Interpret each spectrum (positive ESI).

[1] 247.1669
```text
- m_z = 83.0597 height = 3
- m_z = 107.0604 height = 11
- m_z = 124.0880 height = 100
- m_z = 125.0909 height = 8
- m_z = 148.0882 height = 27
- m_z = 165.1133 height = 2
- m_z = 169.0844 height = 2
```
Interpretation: Ion formula C12H19N6+; adduct and structure open. Another ion of the same compound would help confirm this. Eluted at 795 s.
Peaks:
  148.0882: C8H10N3+ loss of C4H9N3
  124.0880: C6H10N3+ loss of C6H9N3
  107.0604: C6H7N2+ loss of C6H12N4

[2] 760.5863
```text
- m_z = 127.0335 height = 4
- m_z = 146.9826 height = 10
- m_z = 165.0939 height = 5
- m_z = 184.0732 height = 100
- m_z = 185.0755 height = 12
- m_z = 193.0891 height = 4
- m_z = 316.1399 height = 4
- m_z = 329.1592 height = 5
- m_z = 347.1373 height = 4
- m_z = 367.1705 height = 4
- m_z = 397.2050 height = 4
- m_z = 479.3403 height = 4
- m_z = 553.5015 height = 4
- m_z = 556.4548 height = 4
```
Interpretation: C42H83NO8P+; most likely C42H82NO8P as [M+H]+. No structure assigned. Class: Glycerophospholipids. Eluted at 556 s.
Peaks:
  184.0732: C5H15NO4P+

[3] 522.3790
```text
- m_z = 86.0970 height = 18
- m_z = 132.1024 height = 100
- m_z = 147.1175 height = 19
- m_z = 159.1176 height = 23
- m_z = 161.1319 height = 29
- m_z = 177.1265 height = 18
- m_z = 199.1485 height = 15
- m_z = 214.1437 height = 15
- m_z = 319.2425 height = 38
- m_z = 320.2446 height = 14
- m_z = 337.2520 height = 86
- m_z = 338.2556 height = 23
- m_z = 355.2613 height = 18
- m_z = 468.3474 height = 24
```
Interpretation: C30H52NO6+; most likely C30H51NO6 as [M+H]+. No structure assigned. Class: Steroids and steroid derivatives. Eluted at 321 s.
Ranked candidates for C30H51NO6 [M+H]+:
  CC(C)CC(NC(=O)CCC(C)C1CCC2C3C(O)C(O)C4CC(O)CCC4(C)C3CCC12C)C(=O)O (in silico) 21%
  not listed 79%
Peaks:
  468.3474: C30H46NO3+ loss of 3 H2O
  214.1437: C11H20NO3+
  199.1485: C15H19+
  161.1319: C12H17+
  159.1176: C12H15+
  147.1175: C11H15+
  132.1024: C6H14NO2+
  86.0970: C5H12N+

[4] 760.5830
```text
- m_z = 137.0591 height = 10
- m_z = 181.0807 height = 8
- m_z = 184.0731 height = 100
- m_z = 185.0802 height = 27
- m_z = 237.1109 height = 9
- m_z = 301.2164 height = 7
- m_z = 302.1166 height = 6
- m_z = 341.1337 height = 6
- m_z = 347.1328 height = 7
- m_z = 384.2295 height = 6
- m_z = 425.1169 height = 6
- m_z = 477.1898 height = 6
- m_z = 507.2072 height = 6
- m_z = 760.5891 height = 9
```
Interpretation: Level 3: PC 34:1 | C42H82NO8P | [M+H]+. Eluted at 560 s.
Peaks:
  760.5891: C42H83NO8P+ precursor
  384.2295: C20H35NO4P+
  302.1166: C13H21NO5P+
  301.2164: C20H29O2+
  184.0731: C5H15NO4P+
  137.0591: C8H9O2+

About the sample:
Instrument: maXis
Study design: Newly discovered amino acid conjugated bile acids produced by the microbiome are characterised.
Sample metadata: dilution: 1 in 50; run type: standard; material: muricholic acid leucine conjugate standard
Data set: Novel Conjugate Bile Acids
MassIVE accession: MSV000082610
